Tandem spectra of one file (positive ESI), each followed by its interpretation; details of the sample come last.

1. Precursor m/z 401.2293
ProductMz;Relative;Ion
401.2295;100;C22H34NaO5+ precursor
383.2187;6;C22H32NaO4+ (loss of H2O)
341.2084;51;C20H30NaO3+ (loss of C2H4O2)
313.2145;3;C19H30NaO2+ (loss of C3H4O3)
312.2982;1;
221.1143;2;
119.0864;1;
111.1171;26;C8H15+
95.0496;1;
80.9484;2;
Call: Likely formula C22H34O5 ([M+Na]+, ion C22H34NaO5+). Estimated probability 0.95. It comes off at 601 s.

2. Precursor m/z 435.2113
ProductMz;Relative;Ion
435.2098;7;C18H37NaO8P+ precursor
321.1435;100;C12H27NaO6P+
313.3471;1;
221.0549;13;C6H15NaO5P+
203.0446;6;C6H13NaO4P+
146.9818;31;C2H5NaO4P+
141.0886;2;
115.0756;29;C6H11O2+
Call: Likely formula C18H37O8P ([M+Na]+, ion C18H37NaO8P+). Estimated probability 0.98. It comes off at 602 s.
Ranked candidates for C18H37O8P [M+Na]+: bis(2-butoxyethyl) 2-(4-oxobutoxy)ethyl phosphate, CCCCOCCOP(=O)(OCCOCCCC)OCCOCCCC=O 11%; CCCCOCCOP(=O)(OCCOCCCC)OCCOC(=O)CCC (in silico) 8%; CCCCOCCOP(=O)(OCCOCCCC)OCCOC(=O)C(C)C (in silico) 3%; none of these 78%

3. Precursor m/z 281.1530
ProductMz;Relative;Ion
281.1530;42;C19H21O2+ precursor
263.1431;81;C19H19O+ (loss of H2O)
248.1199;4;
235.1125;7;C17H15O+ (loss of C2H6O)
175.0753;100;C11H11O2+
119.0856;5;C9H11+
115.0390;4;
109.1013;4;
95.0856;8;C7H11+
81.0702;4;
Call: Likely formula C19H20O2 ([M+H]+, ion C19H21O2+). Estimated probability 0.82. It comes off at 608 s.

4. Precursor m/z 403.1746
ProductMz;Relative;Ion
347.1124;32;C18H19O7+ (loss of C4H8)
249.1118;51;C14H17O4+
237.1121;33;C13H17O4+
193.0495;47;C10H9O4+
181.0495;100;C9H9O4+
175.0393;4;
167.0703;19;C9H11O3+
163.0392;9;
155.0702;54;C8H11O3+
80.9486;5;
Call: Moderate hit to Arzanol, CCc1oc(=O)c(Cc2c(O)c(CC=C(C)C)c(O)c(C(C)=O)c2O)c(O)c1C; C22H26O7 as [M+H]+. The formula is firmer than the structure. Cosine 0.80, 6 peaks. It comes off at 610 s.

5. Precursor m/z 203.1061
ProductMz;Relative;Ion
203.1065;43;C13H15O2+ precursor
175.1116;18;C12H15O+ (loss of CO)
161.0960;100;C11H13O+ (loss of C2H2O)
160.0882;2;
147.1168;2;
147.0805;3;
146.0726;2;
133.1011;5;C10H13+ (loss of C3H2O2)
121.0650;2;
105.0702;5;C8H9+ (loss of C5H6O2)
Call: Composition C13H15O2+; not identified further. Estimated probability 1.00. It comes off at 612 s.

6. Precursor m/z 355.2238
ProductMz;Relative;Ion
355.2255;13;C16H36O6P+ precursor
299.1623;11;C12H28O6P+ (loss of C4H8)
255.1353;25;C10H24O5P+
199.0730;100;C6H16O5P+
143.0104;20;C2H8O5P+
124.9998;9;C2H6O4P+
101.0965;25;C6H13O+
98.9846;35;H4O4P+
83.0861;22;C6H11+
82.9454;4;
Call: Likely formula C16H35O6P ([M+H]+, ion C16H36O6P+). Class: Organic phosphoric acids and derivatives. Estimated probability 0.99. It comes off at 613 s.
Ranked candidates for C16H35O6P [M+H]+: CCCCOCCOP(=O)(OCCCC)OCCOCCCC (in silico) 22%; none of these 78%

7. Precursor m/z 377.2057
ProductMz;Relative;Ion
377.2059;100;C16H35NaO6P+ precursor
340.9115;3;
321.1438;14;C12H27NaO6P+ (loss of C4H8)
289.2509;3;
277.1172;18;C10H23NaO5P+
221.0553;7;C6H15NaO5P+
146.9820;11;C2H5NaO4P+
141.0883;5;C6H14NaO2+
140.0723;3;
81.0706;2;C6H9+
Call: Likely formula C16H35O6P ([M+Na]+, ion C16H35NaO6P+). Class: Organic phosphoric acids and derivatives. Estimated probability 0.97. It comes off at 613 s.
Ranked candidates for C16H35O6P [M+Na]+: CCCCOCCOP(=O)(OCCCC)OCCOCCCC (in silico) 22%; none of these 78%

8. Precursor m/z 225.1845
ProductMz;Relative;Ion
225.1847;100;C14H25O2+ precursor
127.0754;7;C7H11O2+ (loss of C7H14)
123.0805;9;C8H11O+
113.0600;8;C6H9O2+
109.1014;17;C8H13+
109.0651;17;C7H9O+
95.0860;27;C7H11+
85.0653;12;C5H9O+
85.0289;24;C4H5O2+
81.0704;18;C6H9+
Call: Composition C14H25O2+; not identified further. Estimated probability 0.99. It comes off at 615 s.

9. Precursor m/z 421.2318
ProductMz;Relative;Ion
421.2322;100;C18H39NaO7P+ precursor
321.1434;33;C12H27NaO6P+
221.0547;12;C6H15NaO5P+
203.0442;6;C6H13NaO4P+
146.9816;39;C2H5NaO4P+
141.0884;2;C6H14NaO2+
120.9662;1;
90.9771;1;
80.9484;1;
Call: Likely formula C18H39O7P ([M+Na]+, ion C18H39NaO7P+). Class: Organic phosphoric acids and derivatives. Estimated probability 1.00. It comes off at 616 s.
Ranked candidates for C18H39O7P [M+Na]+: Tri(butoxyethyl)phosphate, CCCCOCCOP(=O)(OCCOCCCC)OCCOCCCC 17%; none of these 83%

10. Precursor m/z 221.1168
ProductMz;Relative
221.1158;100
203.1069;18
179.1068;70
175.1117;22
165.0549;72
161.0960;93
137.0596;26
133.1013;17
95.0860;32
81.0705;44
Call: No confident match or formula. It comes off at 616 s.

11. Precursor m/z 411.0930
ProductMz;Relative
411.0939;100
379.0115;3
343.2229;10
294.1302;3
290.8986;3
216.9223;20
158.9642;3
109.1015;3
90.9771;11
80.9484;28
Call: No confident match or formula. It comes off at 621 s.

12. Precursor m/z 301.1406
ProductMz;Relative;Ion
301.1410;87;C16H22NaO4+ precursor
233.1534;73;C15H21O2+ (loss of CHNaO2)
161.0961;25;C11H13O+
149.0961;14;C10H13O+
143.0856;8;C11H11+
133.1011;7;C10H13+
119.0855;8;C9H11+
111.1171;100;C8H15+
109.1014;12;C8H13+
95.0495;13;C6H7O+
Call: Composition C16H22NaO4+; not identified further. This ion alone may not settle the call. Estimated probability 0.98. It comes off at 623 s.

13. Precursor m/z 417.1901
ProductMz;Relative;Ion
361.1278;23;C19H21O7+ (loss of C4H8)
305.1006;5;
263.1276;48;C15H19O4+
251.1276;33;C14H19O4+
207.0652;44;C11H11O4+
195.0652;100;C10H11O4+
189.0547;15;
177.0545;21;
167.0703;22;C9H11O3+
155.0702;60;C8H11O3+
Call: Level 3: related to the [M+H]+ ion of Arzanol, CCc1oc(=O)c(Cc2c(O)c(CC=C(C)C)c(O)c(C(C)=O)c2O)c(O)c1C, with +CH2 (+14.0157 Da). Ion C23H29O7+, neutral C23H28O7. The link is tentative. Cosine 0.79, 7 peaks. It comes off at 630 s.

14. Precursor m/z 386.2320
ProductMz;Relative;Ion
386.2325;3;C23H32NO4+ precursor
313.1437;3;
285.1486;11;C18H21O3+
257.0820;2;
229.0859;21;C14H13O3+
201.0914;4;
191.1066;23;C12H15O2+
163.1117;22;C11H15O+
135.0437;7;C8H7O2+
107.0495;100;C7H7O+
Call: Likely formula C23H28O4 ([M+NH4]+, ion C23H32NO4+). Class: Benzene and substituted derivatives. Estimated probability 0.91. It comes off at 638 s.
Ranked candidates for C23H28O4 [M+NH4]+: CC(C)(C)c1cc(C=O)cc(Cc2cc(C=O)cc(C(C)(C)C)c2O)c1O 12%; CC(C)(C)c1cc(Cc2ccc(OC=O)c(C(C)(C)C)c2)ccc1OC=O (in silico) 3%; none of these 85%

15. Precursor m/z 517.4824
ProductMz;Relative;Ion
445.4415;25;C31H57O+ (loss of H8O4)
135.1167;25;C10H15+
123.1171;27;C9H15+
121.1011;19;C9H13+
111.1171;17;C8H15+
109.1014;68;C8H13+
97.1017;35;C7H13+
95.0860;100;C7H11+
83.0860;30;C6H11+
81.0704;85;C6H9+
Call: Likely formula C31H64O5 ([M+H]+, ion C31H65O5+). Estimated probability 0.96. It comes off at 641 s.

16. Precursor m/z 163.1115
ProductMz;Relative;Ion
163.1117;32;C11H15O+ precursor
145.1010;41;C11H13+ (loss of H2O)
135.1168;15;C10H15+ (loss of CO)
121.1013;8;C9H13+ (loss of C2H2O)
119.0855;7;C9H11+ (loss of C2H4O)
107.0858;20;C8H11+ (loss of C3H4O)
105.0702;9;C8H9+ (loss of C3H6O)
95.0495;100;C6H7O+ (loss of C5H8)
93.0703;14;C7H9+ (loss of C4H6O)
81.0704;20;C6H9+ (loss of C5H6O)
Call: Composition C11H15O+; not identified further. Estimated probability 1.00. It comes off at 649 s.

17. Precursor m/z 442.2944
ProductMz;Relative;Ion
426.1943;5;
418.9937;20;
369.2050;8;
285.1478;28;
247.1687;13;
229.0859;19;C14H13O3+
219.1742;6;C15H23O+
191.1067;23;C12H15O2+
163.1116;40;C11H15O+
107.0493;100;C7H7O+
Call: Likely formula C27H36O4 ([M+NH4]+, ion C27H40NO4+). Class: Benzene and substituted derivatives. Estimated probability 0.93. It comes off at 662 s.

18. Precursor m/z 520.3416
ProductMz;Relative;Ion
353.2108;100;C23H29O3+
300.0617;7;
299.0606;5;
297.1483;93;C19H21O3+
269.1533;17;C18H21O2+
241.0859;9;C15H13O3+
213.0908;23;C14H13O2+
175.1116;34;C12H15O+
163.1116;52;C11H15O+
119.0493;10;C8H7O+
Call: Likely formula C33H42O4 ([M+NH4]+, ion C33H46NO4+). Estimated probability 0.95. It comes off at 665 s.

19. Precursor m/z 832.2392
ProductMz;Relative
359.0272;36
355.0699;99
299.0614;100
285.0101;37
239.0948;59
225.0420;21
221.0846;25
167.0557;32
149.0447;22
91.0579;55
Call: Unknown. It comes off at 668 s.

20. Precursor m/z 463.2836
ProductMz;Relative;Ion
339.1589;100;C21H23O4+
283.0964;62;C17H15O4+
275.1636;20;C17H23O3+
265.0862;30;C17H13O3+
219.1015;82;C13H15O3+
207.1023;10;C12H15O3+
163.0391;10;C9H7O3+
151.0389;46;C8H7O3+
105.0704;36;C8H9+
91.0547;28;C7H7+
Call: Likely formula C30H38O4 ([M+H]+, ion C30H39O4+). Estimated probability 0.94. It comes off at 668 s.
Ranked candidates for C30H38O4 [M+H]+: Helilupolone, CC(C)=CCC1=C(O)C(CC=C(C)C)(CC=C(C)C)C(=O)C(C(=O)CCc2ccccc2)=C1O 17%; none of these 83%

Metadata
Source given for the study: environmental samples
Mass spectrometer: Q Exactive
Preparation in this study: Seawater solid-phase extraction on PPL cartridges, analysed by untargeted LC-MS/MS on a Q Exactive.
Run details: extract: PPL solid-phase extraction; material: coastal sea water DOM
Title: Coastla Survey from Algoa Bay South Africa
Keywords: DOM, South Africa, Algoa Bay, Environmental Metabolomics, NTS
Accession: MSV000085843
